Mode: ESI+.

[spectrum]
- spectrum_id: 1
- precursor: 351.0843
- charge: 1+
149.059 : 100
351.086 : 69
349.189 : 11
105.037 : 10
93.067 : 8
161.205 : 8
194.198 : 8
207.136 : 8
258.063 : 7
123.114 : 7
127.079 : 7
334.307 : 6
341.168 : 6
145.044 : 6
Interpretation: The ion is C18H16NaO6+. Estimated probability 0.91. Retention 320 s.

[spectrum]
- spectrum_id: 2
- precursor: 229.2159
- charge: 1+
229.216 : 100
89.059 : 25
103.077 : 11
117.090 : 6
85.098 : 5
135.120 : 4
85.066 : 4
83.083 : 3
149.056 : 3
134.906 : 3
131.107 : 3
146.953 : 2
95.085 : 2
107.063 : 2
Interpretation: Assigned ions: 131.107 C7H15O2+, 117.090 C6H13O2+, 95.085 C7H11+. Likely formula C14H28O2 ([M+H]+, ion C14H29O2+). Class: Fatty Acyls. Estimated probability 0.93. Retention 414 s.
Candidates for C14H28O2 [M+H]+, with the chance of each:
- Ethyl dodecanoate, CCCCCCCCCCCC(=O)OCC 0.24
- Myristic acid, CCCCCCCCCCCCCC(=O)O 0.05
- Methyl tridecanoate, CCCCCCCCCCCCC(=O)OC 0.04
- something else 0.67

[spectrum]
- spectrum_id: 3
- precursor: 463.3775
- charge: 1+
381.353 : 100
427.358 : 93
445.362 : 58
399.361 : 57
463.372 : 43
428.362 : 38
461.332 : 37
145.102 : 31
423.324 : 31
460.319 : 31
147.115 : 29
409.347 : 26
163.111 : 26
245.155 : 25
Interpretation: The ion is C29H51O4+. Class: Steroids and steroid derivatives. Estimated probability 0.98. Retention 481 s.

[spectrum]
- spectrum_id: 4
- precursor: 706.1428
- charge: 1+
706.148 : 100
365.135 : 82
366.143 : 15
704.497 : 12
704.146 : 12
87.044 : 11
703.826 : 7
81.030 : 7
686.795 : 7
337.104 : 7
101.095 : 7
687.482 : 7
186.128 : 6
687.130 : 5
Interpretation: Ion C27H31F2N3O15P+; neutral C27H30F2N3O15P, RDBE 14; structure open. Retention 627 s.

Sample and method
Organism: Homo sapiens
Instrument: maXis
Study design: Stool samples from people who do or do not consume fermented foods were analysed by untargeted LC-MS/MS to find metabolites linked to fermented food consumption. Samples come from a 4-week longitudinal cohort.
This injection: material: feces
Dataset: Danone fermentation study
Repository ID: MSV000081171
